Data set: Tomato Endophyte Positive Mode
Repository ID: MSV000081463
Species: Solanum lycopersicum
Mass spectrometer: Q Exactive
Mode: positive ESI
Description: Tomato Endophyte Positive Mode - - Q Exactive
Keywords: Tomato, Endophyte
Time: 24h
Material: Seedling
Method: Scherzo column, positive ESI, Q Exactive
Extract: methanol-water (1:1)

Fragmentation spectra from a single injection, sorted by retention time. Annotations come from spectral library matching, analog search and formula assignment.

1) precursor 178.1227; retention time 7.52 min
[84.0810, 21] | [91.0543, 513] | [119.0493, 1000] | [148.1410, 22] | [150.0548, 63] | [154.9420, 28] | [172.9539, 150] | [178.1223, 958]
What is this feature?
Ion formula C11H16NO+; adduct and structure open. Estimated probability 1.00.
Chance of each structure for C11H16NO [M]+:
[(E)-2-(4-hydroxyphenyl)ethenyl]-trimethylazanium, C[N+](C)(C)C=Cc1ccc(O)cc1, p=12%
trimethyl(phenacyl)azanium, C[N+](C)(C)CC(=O)c1ccccc1, p=10%
trimethyl-(4-methylbenzoyl)azanium, Cc1ccc(C(=O)[N+](C)(C)C)cc1, p=6%
(2-formylphenyl)methyl-trimethylazanium, C[N+](C)(C)Cc1ccccc1C=O, p=5%
something else, p=67%

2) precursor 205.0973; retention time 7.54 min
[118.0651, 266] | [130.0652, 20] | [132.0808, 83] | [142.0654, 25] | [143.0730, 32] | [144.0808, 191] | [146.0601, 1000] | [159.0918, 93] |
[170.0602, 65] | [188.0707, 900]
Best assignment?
[M+H]+, C11H12N2O2, NC(Cc1c[nH]c2ccccc12)C(=O)O, Tryptophan [level 2] Could also be O=C(O)CNCc1c[nH]c2ccccc12.

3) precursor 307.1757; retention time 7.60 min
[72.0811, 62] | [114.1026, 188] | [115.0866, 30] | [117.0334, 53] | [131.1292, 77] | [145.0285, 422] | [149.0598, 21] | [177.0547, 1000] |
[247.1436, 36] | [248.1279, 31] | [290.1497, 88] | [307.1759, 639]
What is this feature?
[M+H]+, C15H22N4O3, COc1cc(C=CC(=O)NCCCCN=C(N)N)ccc1O, Feruloyl agmatine [level 2]

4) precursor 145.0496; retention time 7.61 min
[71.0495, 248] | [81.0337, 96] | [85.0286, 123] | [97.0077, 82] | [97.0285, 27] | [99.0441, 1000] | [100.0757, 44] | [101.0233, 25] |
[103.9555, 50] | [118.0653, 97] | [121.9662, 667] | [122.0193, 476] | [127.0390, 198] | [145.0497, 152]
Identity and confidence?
Ion formula C6H9O4+; adduct and structure open. Estimated probability 1.00.

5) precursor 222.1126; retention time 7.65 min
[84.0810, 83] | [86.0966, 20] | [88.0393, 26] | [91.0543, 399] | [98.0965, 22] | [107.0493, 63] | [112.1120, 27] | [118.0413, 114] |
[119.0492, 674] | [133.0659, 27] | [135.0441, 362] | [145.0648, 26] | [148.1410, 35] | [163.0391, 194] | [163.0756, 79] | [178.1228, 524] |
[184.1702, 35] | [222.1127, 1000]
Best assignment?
Assigned ions: 178.1228 C11H16NO+, 119.0492 C8H7O+, 91.0543 C7H7+. Ion formula C12H16NO3+; adduct and structure open. Estimated probability 1.00.

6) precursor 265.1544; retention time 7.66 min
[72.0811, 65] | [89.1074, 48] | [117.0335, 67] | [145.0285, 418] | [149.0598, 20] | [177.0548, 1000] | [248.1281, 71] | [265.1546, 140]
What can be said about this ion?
Main product ions: 248.1281 C14H18NO3+, 177.0548 C10H9O3+, 145.0285 C9H5O2+. [M+H]+, C14H20N2O3, COc1cc(C=CC(=O)NCCCCN)ccc1O, Feruloylputrescine [level 2]

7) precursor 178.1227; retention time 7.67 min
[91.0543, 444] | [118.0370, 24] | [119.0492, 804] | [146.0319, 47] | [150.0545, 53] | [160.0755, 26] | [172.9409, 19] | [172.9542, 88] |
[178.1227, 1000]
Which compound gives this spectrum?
Ion formula C11H16NO+; adduct and structure open. Estimated probability 1.00.

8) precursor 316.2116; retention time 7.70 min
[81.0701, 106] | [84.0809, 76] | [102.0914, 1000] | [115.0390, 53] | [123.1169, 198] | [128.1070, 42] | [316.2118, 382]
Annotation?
Fragment formulas: 123.1169 C9H15+, 102.0914 C5H12NO+. Likely formula C16H29NO5 ([M+H]+, ion C16H30NO5+). Estimated probability 0.91.
Chance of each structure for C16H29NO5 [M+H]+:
COC(=O)CCC(=O)OCCN1C(C)(C)CC(O)CC1(C)C, p=11%
CC1(C)CC(OC(=O)CCCC(=O)O)CC(C)(C)N1CCO (in silico), p=3%
COC(=O)CCC(=O)OC1CC(C)(C)N(CCO)C(C)(C)C1 (in silico), p=3%
something else, p=83%

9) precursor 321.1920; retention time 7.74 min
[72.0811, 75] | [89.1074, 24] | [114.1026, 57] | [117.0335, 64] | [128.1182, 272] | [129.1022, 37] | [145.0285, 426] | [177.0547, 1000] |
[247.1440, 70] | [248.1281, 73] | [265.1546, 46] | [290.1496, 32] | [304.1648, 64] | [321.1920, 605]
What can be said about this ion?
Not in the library, but it fragments like Feruloyl agmatine (COc1cc(C=CC(=O)NCCCCN=C(N)N)ccc1O) offset by +14.0157 = +CH2. That gives C16H24N4O3 ([M+H]+). The formula is firmer than the structure.

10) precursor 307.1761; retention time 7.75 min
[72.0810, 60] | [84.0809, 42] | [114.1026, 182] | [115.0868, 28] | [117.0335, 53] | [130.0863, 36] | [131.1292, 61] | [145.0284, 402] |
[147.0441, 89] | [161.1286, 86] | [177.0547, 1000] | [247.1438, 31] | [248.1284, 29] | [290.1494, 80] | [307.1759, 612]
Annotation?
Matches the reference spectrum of Feruloyl agmatine. Formula C15H22N4O3, ion [M+H]+, structure COc1cc(C=CC(=O)NCCCCN=C(N)N)ccc1O.

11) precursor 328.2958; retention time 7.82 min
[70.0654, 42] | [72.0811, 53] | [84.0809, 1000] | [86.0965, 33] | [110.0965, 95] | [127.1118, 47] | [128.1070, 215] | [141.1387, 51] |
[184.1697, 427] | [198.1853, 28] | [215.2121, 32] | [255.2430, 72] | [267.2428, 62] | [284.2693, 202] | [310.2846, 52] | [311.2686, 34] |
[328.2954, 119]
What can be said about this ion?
Ion formula C18H38N3O2+; adduct and structure open. Estimated probability 0.97.

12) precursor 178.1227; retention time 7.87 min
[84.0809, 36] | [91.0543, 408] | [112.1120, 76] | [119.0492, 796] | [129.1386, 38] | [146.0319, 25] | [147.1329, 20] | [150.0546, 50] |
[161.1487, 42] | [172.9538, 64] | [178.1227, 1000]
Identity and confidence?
Fragments: 119.0492 C8H7O+, 91.0543 C7H7+. Ion formula C11H16NO+; adduct and structure open. Estimated probability 1.00.
Chance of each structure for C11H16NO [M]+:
[(E)-2-(4-hydroxyphenyl)ethenyl]-trimethylazanium, C[N+](C)(C)C=Cc1ccc(O)cc1, p=12%
trimethyl(phenacyl)azanium, C[N+](C)(C)CC(=O)c1ccccc1, p=10%
trimethyl-(4-methylbenzoyl)azanium, Cc1ccc(C(=O)[N+](C)(C)C)cc1, p=6%
(2-formylphenyl)methyl-trimethylazanium, C[N+](C)(C)Cc1ccccc1C=O, p=5%
something else, p=67%

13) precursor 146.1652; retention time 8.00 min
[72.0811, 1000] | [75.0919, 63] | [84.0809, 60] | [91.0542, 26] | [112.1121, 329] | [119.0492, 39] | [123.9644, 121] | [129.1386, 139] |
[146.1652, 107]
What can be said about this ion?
Fragment formulas: 129.1386 C7H17N2+, 75.0919 C3H11N2+, 72.0811 C4H10N+. spermidine, C7H19N3, [M+H]+, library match (level 2). SMILES NCCCCNCCCN

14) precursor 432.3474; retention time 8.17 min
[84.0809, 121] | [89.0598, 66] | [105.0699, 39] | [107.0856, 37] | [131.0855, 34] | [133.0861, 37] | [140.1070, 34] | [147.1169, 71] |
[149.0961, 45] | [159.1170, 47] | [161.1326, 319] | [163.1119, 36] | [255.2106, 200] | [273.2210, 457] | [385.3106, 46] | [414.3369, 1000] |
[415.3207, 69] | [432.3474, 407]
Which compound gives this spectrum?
Peaks explained: 414.3369 C27H44NO2+, 273.2210 C19H29O+, 255.2106 C19H27+, 161.1326 C12H17+, 147.1169 C11H15+, 84.0809 C5H10N+. Likely formula C27H45NO3 ([M+H]+, ion C27H46NO3+). Class: Steroids and steroid derivatives. Estimated probability 0.98.
Chance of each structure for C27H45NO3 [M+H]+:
CC1CNC2(OC3CC4C5CCC6CC(O)CCC6(C)C5CCC4(C)C3C2C)C(O)C1, p=10%
something else, p=90%

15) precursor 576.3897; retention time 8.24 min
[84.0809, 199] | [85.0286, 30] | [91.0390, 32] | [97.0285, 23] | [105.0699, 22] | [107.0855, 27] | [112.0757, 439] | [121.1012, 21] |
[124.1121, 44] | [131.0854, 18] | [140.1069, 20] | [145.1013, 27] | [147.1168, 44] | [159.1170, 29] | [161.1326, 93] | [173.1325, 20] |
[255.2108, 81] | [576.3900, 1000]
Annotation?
Ion formula probably C33H54NO7+. Estimated probability 0.76.

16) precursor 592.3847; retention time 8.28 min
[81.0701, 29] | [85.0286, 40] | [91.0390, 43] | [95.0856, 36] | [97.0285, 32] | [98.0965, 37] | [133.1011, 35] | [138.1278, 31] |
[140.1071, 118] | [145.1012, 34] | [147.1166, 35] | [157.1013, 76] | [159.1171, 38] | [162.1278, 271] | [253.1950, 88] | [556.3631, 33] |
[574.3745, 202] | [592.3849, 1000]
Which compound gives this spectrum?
Assigned ions: 574.3745 C33H52NO7+, 162.1278 C11H16N+. Ion formula C33H54NO8+; adduct and structure open. Class: Steroids and steroid derivatives. Estimated probability 1.00.

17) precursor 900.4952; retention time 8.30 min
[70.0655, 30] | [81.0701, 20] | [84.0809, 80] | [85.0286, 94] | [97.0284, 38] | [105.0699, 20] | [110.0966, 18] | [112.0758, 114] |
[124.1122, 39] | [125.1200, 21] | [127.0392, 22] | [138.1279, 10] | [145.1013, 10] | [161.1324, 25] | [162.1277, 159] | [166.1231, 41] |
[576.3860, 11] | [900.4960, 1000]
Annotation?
Fragments: 166.1231 C10H16NO+, 162.1277 C11H16N+, 124.1122 C8H14N+, 112.0758 C6H10NO+, 85.0286 C4H5O2+, 84.0809 C5H10N+. Likely formula C45H73NO17 ([M+H]+, ion C45H74NO17+). Estimated probability 0.91.

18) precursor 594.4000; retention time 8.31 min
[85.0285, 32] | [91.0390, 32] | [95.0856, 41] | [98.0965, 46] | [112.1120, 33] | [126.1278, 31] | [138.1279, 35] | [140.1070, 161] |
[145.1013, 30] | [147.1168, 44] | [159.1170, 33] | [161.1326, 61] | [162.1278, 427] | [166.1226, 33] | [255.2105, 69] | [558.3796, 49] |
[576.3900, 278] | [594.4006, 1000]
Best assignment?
Assigned ions: 576.3900 C33H54NO7+, 162.1278 C11H16N+, 140.1070 C8H14NO+. Ion formula C33H56NO8+; adduct and structure open. Estimated probability 1.00.

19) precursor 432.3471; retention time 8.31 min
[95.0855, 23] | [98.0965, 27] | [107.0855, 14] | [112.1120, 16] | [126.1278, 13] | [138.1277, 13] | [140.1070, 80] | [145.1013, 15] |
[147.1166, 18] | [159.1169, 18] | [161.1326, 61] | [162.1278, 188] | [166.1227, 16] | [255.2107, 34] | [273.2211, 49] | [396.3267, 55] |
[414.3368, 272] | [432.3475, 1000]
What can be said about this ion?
Ion formula C27H46NO3+; adduct and structure open. Estimated probability 1.00.

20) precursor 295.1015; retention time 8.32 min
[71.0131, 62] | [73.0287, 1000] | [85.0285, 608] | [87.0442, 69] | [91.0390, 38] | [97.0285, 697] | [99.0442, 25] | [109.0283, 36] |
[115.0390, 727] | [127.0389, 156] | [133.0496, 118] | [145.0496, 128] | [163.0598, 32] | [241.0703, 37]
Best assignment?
Fragment formulas: 115.0390 C5H7O3+, 97.0285 C5H5O2+, 85.0285 C4H5O2+, 73.0287 C3H5O2+. Ion formula C11H19O9+; adduct and structure open. Estimated probability 1.00.

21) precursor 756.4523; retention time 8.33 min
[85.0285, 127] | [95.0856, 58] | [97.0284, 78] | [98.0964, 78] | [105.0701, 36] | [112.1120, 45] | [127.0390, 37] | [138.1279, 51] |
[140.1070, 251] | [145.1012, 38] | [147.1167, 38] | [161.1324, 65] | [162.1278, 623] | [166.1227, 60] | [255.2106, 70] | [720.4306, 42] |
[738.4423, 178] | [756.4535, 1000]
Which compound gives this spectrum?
Peaks explained: 738.4423 C39H64NO12+, 162.1278 C11H16N+, 140.1070 C8H14NO+. Likely formula C39H65NO13 ([M+H]+, ion C39H66NO13+). Estimated probability 0.99.

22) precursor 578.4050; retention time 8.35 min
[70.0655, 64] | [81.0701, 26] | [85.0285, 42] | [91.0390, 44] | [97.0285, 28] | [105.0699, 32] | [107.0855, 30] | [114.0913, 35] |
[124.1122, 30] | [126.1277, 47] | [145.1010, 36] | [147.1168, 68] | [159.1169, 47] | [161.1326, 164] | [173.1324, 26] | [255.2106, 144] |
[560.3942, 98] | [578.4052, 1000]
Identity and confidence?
Ion formula C33H56NO7+; adduct and structure open. Class: Steroids and steroid derivatives. Estimated probability 1.00.

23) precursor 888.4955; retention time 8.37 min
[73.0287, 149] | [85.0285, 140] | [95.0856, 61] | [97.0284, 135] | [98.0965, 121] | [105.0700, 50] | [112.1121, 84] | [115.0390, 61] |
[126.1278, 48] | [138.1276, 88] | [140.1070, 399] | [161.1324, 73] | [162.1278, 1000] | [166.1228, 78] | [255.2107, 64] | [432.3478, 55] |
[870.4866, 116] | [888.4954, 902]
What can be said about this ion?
Peaks explained: 162.1278 C11H16N+, 140.1070 C8H14NO+, 85.0285 C4H5O2+, 73.0287 C3H5O2+. Likely formula C44H73NO17 ([M+H]+, ion C44H74NO17+). Estimated probability 0.97.

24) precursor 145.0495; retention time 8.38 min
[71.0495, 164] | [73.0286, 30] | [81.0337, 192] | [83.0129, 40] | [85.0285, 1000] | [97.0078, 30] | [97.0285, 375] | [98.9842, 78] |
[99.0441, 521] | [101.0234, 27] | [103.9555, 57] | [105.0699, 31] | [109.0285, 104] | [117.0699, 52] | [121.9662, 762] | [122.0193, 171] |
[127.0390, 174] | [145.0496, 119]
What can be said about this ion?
Fragment formulas: 99.0441 C5H7O2+, 97.0285 C5H5O2+, 85.0285 C4H5O2+. Ion formula C6H9O4+; adduct and structure open. May be an in-source fragment. Estimated probability 1.00.

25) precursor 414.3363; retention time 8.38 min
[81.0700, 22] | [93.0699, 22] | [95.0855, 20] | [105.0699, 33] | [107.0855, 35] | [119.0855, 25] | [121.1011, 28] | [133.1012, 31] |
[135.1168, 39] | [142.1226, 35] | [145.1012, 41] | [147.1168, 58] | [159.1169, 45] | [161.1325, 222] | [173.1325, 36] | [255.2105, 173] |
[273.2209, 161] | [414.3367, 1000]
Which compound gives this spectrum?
Ion formula C27H44NO2+; adduct and structure open. Class: Steroids and steroid derivatives. Estimated probability 1.00.

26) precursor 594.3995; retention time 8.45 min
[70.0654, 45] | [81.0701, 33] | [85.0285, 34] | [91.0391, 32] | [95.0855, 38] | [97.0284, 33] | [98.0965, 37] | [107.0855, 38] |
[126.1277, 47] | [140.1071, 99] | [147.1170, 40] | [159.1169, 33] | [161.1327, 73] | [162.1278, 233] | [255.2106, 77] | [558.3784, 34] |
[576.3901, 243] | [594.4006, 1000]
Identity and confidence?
Assigned ions: 576.3901 C33H54NO7+, 162.1278 C11H16N+, 140.1071 C8H14NO+. Likely formula C33H55NO8 ([M+H]+, ion C33H56NO8+). Estimated probability 0.97.

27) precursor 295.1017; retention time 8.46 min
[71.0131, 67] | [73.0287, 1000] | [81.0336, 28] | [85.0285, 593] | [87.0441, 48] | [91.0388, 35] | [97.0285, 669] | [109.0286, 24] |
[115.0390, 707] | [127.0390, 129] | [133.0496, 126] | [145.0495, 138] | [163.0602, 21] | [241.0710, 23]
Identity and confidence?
Ion formula C11H19O9+; adduct and structure open. Estimated probability 1.00.

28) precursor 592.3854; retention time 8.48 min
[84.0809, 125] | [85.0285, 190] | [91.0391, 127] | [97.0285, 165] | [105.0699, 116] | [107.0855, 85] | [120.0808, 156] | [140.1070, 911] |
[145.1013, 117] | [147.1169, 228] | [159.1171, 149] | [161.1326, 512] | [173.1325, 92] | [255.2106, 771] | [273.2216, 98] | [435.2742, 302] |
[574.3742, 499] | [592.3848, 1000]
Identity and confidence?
Assigned ions: 255.2106 C19H27+, 161.1326 C12H17+, 140.1070 C8H14NO+. Likely formula C33H53NO8 ([M+H]+, ion C33H54NO8+). Estimated probability 0.95.
Chance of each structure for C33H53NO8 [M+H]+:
CC1CNC2(OC3CC4C5CCC6CC(OC7OC(CO)C(O)C(O)C7O)CCC6(C)C5CCC4(C)C3C2C)C(=O)C1 (in silico), p=15%
something else, p=85%

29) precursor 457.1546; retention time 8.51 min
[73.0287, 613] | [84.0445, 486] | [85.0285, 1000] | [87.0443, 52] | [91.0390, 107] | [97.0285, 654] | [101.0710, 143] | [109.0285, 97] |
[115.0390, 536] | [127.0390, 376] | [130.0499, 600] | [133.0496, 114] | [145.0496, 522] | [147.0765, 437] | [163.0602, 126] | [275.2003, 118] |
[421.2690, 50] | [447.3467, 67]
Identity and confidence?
Main product ions: 145.0496 C6H9O4+, 127.0390 C6H7O3+, 115.0390 C5H7O3+, 97.0285 C5H5O2+, 85.0285 C4H5O2+, 73.0287 C3H5O2+. Ion formula C17H29O14+; adduct and structure open. Estimated probability 0.98.
